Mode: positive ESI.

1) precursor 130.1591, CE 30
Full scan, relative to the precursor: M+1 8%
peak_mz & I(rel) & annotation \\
57.0707 & 299 & C4H9+ loss of C4H11N \\
72.0451 & 36 &  \\
74.0972 & 404 & C4H12N+ loss of C4H8 \\
87.0046 & 27 &  \\
88.0764 & 78 &  \\
89.0719 & 24 &  \\
90.1248 & 16 &  \\
112.9672 & 95 &  \\
130.1593 & 999 & precursor \\
Composition C8H20N+; not identified further. Retention time: 550 s.

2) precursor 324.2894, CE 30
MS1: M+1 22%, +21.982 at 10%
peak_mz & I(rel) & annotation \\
62.0609 & 999 & C2H8NO+ \\
95.0861 & 183 & C7H11+ \\
165.0209 & 216 &  \\
246.0211 & 119 &  \\
[M+H]+ of NAE 18:2, C20H37NO2. Retention time: 550 s.

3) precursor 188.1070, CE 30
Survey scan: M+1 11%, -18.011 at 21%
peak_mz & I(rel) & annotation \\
55.0552 & 170 & C4H7+ loss of C8H7NO \\
97.1020 & 240 &  \\
125.1673 & 114 &  \\
127.1416 & 107 &  \\
140.9966 & 125 &  \\
145.0886 & 524 & C10H11N+• \\
146.0968 & 163 & C10H12N+ loss of C2H2O \\
164.9550 & 160 &  \\
165.0134 & 253 &  \\
169.0541 & 155 &  \\
173.0842 & 999 & C11H11NO+• \\
188.1075 & 510 & precursor \\
Composition C12H14NO+; not identified further. Retention time: 552 s.

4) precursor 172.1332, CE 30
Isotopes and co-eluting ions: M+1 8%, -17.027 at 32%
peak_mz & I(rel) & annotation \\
55.0551 & 49 & C4H7+ loss of C5H11NO2 \\
67.0551 & 977 & C5H7+ loss of C4H11NO2 \\
72.0453 & 68 &  \\
76.0224 & 92 &  \\
81.0707 & 166 & C6H9+ loss of C3H9NO2 \\
83.0864 & 49 & C6H11+ loss of C3H7NO2 \\
89.0713 & 47 &  \\
91.0546 & 54 & C7H7+ loss of C2H11NO2 \\
95.0863 & 68 & C7H11+ loss of C2H7NO2 \\
103.0330 & 219 &  \\
109.1016 & 999 & C8H13+ loss of CH5NO2 \\
119.0864 & 55 & C9H11+ loss of 2 H2O + NH3 \\
164.9883 & 42 &  \\
165.0131 & 89 &  \\
Composition C9H18NO2+; not identified further. Retention time: 554 s.

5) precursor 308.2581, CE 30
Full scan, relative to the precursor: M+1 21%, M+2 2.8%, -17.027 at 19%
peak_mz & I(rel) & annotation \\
50.9318 & 176 &  \\
67.0552 & 217 & C5H7+ \\
71.0862 & 375 & C5H11+ \\
79.0551 & 214 & C6H7+ \\
81.0707 & 398 & C6H9+ \\
95.0864 & 244 & C7H11+ \\
164.9628 & 303 &  \\
165.0160 & 367 &  \\
165.0429 & 217 &  \\
165.1277 & 498 & C11H17O+ loss of C8H17NO \\
169.8505 & 199 &  \\
172.8503 & 211 &  \\
291.2332 & 999 & C19H31O2+ loss of NH3 \\
308.2595 & 359 & precursor \\
Composition C19H34NO2+; not identified further. Retention time: 561 s.

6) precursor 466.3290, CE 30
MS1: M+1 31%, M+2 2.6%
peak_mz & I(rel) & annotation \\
55.9978 & 124 &  \\
69.0707 & 214 & C5H9+ \\
83.0860 & 164 & C6H11+ \\
84.0815 & 278 & C5H10N+ \\
84.9833 & 146 &  \\
98.9852 & 147 & H4O4P+ \\
160.1890 & 187 &  \\
164.9973 & 219 &  \\
294.3165 & 999 & C20H40N+ loss of C3H9O6P \\
312.3261 & 632 &  \\
431.9691 & 311 &  \\
Ion C23H49NO6P+, likely [M+H]+ of C23H48NO6P; structure open. Retention time: 569 s.
Structure candidates for C23H48NO6P [M+H]+, most likely first: CCCCCCCCC=CCCCCCCCCNCCOP(=O)(O)OCC(O)CO (in silico) 0.14; CCCCCCCCC=CCCCCCCCCC(CN)OP(=O)(O)OCC(O)CO 0.05; something else 0.81

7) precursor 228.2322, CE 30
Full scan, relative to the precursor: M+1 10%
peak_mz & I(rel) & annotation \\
60.0453 & 247 & C2H6NO+ loss of C12H24 \\
67.0552 & 320 & C5H7+ loss of C9H23NO \\
81.0708 & 359 & C6H9+ loss of C8H21NO \\
95.0860 & 850 & C7H11+ loss of C7H19NO \\
112.1095 & 178 &  \\
132.1155 & 198 &  \\
165.0096 & 305 &  \\
165.0612 & 197 &  \\
228.2321 & 999 & precursor \\
Composition C14H30NO+; not identified further. Retention time: 578 s.

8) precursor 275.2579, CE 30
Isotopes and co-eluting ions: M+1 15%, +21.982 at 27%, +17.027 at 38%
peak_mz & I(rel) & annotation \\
57.0707 & 779 & C4H9+ \\
71.0863 & 641 & C5H11+ \\
89.0602 & 999 &  \\
165.0144 & 203 &  \\
165.0702 & 181 &  \\
Composition C16H35O3+; not identified further. Retention time: 581 s.
Structure candidates for C16H34O3 [M+H]+, most likely first: 2-(2-dodecoxyethoxy)ethanol, CCCCCCCCCCCCOCCOCCO 0.22; 2-[2-(9-methylundecoxy)ethoxy]ethanol, CCC(C)CCCCCCCCOCCOCCO 0.03; something else 0.75

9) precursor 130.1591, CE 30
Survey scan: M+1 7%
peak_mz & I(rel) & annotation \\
54.9652 & 11 &  \\
57.0708 & 278 & C4H9+ loss of C4H11N \\
72.0452 & 26 &  \\
72.0594 & 12 &  \\
74.0973 & 291 & C4H12N+ loss of C4H8 \\
88.0764 & 73 &  \\
89.0719 & 26 &  \\
117.1458 & 12 &  \\
130.1593 & 999 & precursor \\
Composition C8H20N+; not identified further. Retention time: 584 s.

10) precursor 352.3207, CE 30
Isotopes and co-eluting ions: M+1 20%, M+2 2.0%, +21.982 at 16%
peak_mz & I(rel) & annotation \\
57.0707 & 468 & C4H9+ \\
67.0550 & 927 & C5H7+ \\
69.0705 & 194 & C5H9+ \\
71.0865 & 460 & C5H11+ \\
81.0705 & 999 & C6H9+ \\
83.0863 & 203 & C6H11+ \\
95.0861 & 878 & C7H11+ \\
109.1014 & 250 & C8H13+ \\
166.0370 & 216 &  \\
252.9781 & 194 &  \\
268.1193 & 204 &  \\
Composition C22H42NO2+; not identified further. Retention time: 594 s.

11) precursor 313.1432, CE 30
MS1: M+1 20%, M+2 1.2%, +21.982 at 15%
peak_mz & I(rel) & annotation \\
59.9241 & 24 &  \\
91.0549 & 999 & C7H7+ \\
92.0585 & 24 &  \\
111.9127 & 24 &  \\
149.0235 & 318 & C8H5O3+ loss of C11H16O \\
165.0093 & 45 &  \\
165.0631 & 24 &  \\
Benzyl butyl phthalate, CCCCOC(=O)c1ccccc1C(=O)OCc1ccccc1 or a close isomer (C19H20O4, [M+H]+). Retention time: 596 s.
Structure candidates for C19H20O4 [M+H]+, most likely first: Benzyl butyl phthalate, CCCCOC(=O)c1ccccc1C(=O)OCc1ccccc1 0.96; something else 0.04

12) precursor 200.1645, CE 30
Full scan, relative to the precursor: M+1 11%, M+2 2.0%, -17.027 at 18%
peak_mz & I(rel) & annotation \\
54.9893 & 122 &  \\
67.0549 & 194 & C5H7+ loss of C6H15NO2 \\
69.0707 & 254 & C5H9+ loss of C6H13NO2 \\
81.0705 & 819 & C6H9+ loss of C5H13NO2 \\
85.0650 & 153 & C5H9O+ loss of C6H13NO \\
95.0860 & 999 & C7H11+ loss of C4H11NO2 \\
127.8274 & 133 &  \\
150.0934 & 146 &  \\
165.0213 & 298 &  \\
Composition C11H22NO2+; not identified further. Retention time: 607 s.

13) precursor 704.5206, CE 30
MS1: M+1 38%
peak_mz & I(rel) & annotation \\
60.0816 & 80 & C3H10N+ \\
71.0737 & 22 &  \\
86.0971 & 413 & C5H12N+ \\
104.1074 & 24 &  \\
125.0001 & 182 & C2H6O4P+ \\
184.0735 & 999 & C5H15NO4P+ \\
185.0765 & 27 &  \\
PC 30:1, C38H74NO8P, [M+H]+; phosphatidylcholine by its class-specific fragments. Retention time: 614 s.

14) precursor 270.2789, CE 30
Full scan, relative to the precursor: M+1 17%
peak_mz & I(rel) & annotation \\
57.0708 & 728 & C4H9+ \\
61.0296 & 42 &  \\
71.0863 & 761 & C5H11+ loss of C12H25NO \\
88.0381 & 35 &  \\
93.0150 & 45 &  \\
158.1540 & 523 & C9H20NO+ loss of C8H16 \\
270.2798 & 999 & precursor \\
Ion C17H36NO+, likely [M+H]+ of C17H35NO; structure open. Retention time: 632 s.
Structure candidates for C17H35NO [M+H]+, most likely first: N,N-bis(2-ethylhexyl)formamide, CCCCC(CC)CN(C=O)CC(CC)CCCC 0.28; N,N-dioctylformamide, CCCCCCCCN(C=O)CCCCCCCC 0.06; N-octylnonanamide, CCCCCCCCNC(=O)CCCCCCCC 0.04; something else 0.62

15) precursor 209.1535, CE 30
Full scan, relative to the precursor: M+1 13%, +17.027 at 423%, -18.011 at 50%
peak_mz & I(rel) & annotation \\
67.0551 & 703 & C5H7+ loss of C8H14O2 \\
79.0550 & 367 & C6H7+ loss of C7H14O2 \\
81.0707 & 999 & C6H9+ loss of C7H12O2 \\
91.0550 & 134 & C7H7+ loss of C6H14O2 \\
93.0704 & 495 & C7H9+ loss of C6H12O2 \\
95.0860 & 999 & C7H11+ loss of C6H10O2 \\
105.0704 & 115 & C8H9+ loss of C5H12O2 \\
107.0862 & 521 & C8H11+ loss of C5H10O2 \\
109.1010 & 105 & C8H13+ loss of C5H8O2 \\
114.1070 & 104 &  \\
121.1016 & 132 & C9H13+ loss of C4H8O2 \\
131.0857 & 182 & C10H11+ loss of C3H10O2 \\
149.1325 & 174 & C11H17+ loss of C2H4O2 \\
173.1334 & 173 & C13H17+ loss of 2 H2O \\
Composition C13H21O2+; not identified further. Retention time: 646 s.

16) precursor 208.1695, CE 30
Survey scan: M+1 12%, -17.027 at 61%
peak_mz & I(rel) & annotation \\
67.0551 & 287 & C5H7+ loss of C8H15NO \\
79.0549 & 250 & C6H7+ loss of C7H15NO \\
81.0706 & 999 & C6H9+ loss of C7H13NO \\
91.0552 & 208 & C7H7+ loss of C6H15NO \\
93.0705 & 559 & C7H9+ loss of C6H13NO \\
95.0861 & 711 & C7H11+ loss of C6H11NO \\
107.0861 & 492 & C8H11+ loss of C5H11NO \\
131.0859 & 708 & C10H11+ loss of C3H11NO \\
145.1009 & 139 & C11H13+ loss of C2H9NO \\
149.1319 & 169 &  \\
165.0324 & 251 &  \\
173.1328 & 984 & C13H17+ loss of H2O + NH3 \\
177.9176 & 118 &  \\
191.1437 & 154 & C13H19O+ loss of NH3 \\
Composition C13H22NO+; not identified further. Retention time: 647 s.

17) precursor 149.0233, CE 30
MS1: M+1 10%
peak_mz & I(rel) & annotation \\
65.0395 & 147 & C5H5+ loss of C3O3 \\
93.0344 & 31 & C6H5O+ loss of C2O2 \\
109.0112 & 326 &  \\
121.0288 & 451 & C7H5O2+ loss of CO \\
149.0235 & 999 & precursor \\
Composition C8H5O3+; not identified further. Possibly formed in the source. Retention time: 736 s.

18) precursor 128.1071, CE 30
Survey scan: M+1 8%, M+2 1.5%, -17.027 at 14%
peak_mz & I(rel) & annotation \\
55.0551 & 253 & C4H7+ loss of C3H7NO \\
71.0612 & 104 &  \\
83.0862 & 999 & C6H11+ loss of CH3NO \\
86.0970 & 244 & C5H12N+ loss of C2H2O \\
100.9278 & 101 &  \\
128.1075 & 756 & precursor \\
Composition C7H14NO+; not identified further. Retention time: 789 s.
Structure candidates, most likely first: N-Cyclohexylformamide, O=CNC1CCCCC1 as [M+H]+ 0.48; Cyclohexanecarboxamide, NC(=O)C1CCCCC1 as [M+H]+ 0.11; 2-Aminoheptanoic acid, CCCCCC(N)C(=O)O as [M+H-H2O]+ 0.05; something else 0.36

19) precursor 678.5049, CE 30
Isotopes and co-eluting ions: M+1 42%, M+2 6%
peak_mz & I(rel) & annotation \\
57.0708 & 17 &  \\
60.0817 & 71 & C3H10N+ \\
71.0738 & 19 &  \\
86.0971 & 401 & C5H12N+ \\
104.1075 & 20 &  \\
125.0001 & 190 & C2H6O4P+ \\
184.0735 & 999 & C5H15NO4P+ \\
[M+H]+ of PC 28:0, C36H72NO8P (rule-based lipid annotation). Retention time: 887 s.

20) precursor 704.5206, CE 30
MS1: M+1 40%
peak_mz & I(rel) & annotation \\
60.0816 & 80 & C3H10N+ \\
71.0738 & 25 &  \\
86.0972 & 380 & C5H12N+ \\
104.1075 & 18 &  \\
125.0002 & 205 & C2H6O4P+ \\
184.0736 & 999 & C5H15NO4P+ \\
PC 30:1, C38H74NO8P, [M+H]+; phosphatidylcholine by its class-specific fragments. Only the total of carbons and double bonds is known. Retention time: 917 s.

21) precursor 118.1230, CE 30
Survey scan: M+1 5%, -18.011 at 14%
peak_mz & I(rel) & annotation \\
63.9290 & 11 &  \\
72.0816 & 339 & C4H10N+ loss of C2H6O \\
74.0972 & 86 & C4H12N+ loss of C2H4O \\
80.9528 & 12 &  \\
85.0107 & 13 &  \\
100.1126 & 614 & C6H14N+ loss of H2O \\
118.1230 & 999 & precursor \\
Composition C6H16NO+; not identified further. Possibly formed in the source. Retention time: 931 s.

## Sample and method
Organism or sample type: Homo sapiens
Acquired on: Thermo Q Exactive Orbitrap
Run details: time: 24 h; method: positive mode, reversed phase; treatment: normoxia (control); material: cultured cells; strain: T24 bladder cancer cell line; chromatography: Reversed phase; Acquity UPLC HSS T3 (150 x 2.1mm,1.8um)
Dataset: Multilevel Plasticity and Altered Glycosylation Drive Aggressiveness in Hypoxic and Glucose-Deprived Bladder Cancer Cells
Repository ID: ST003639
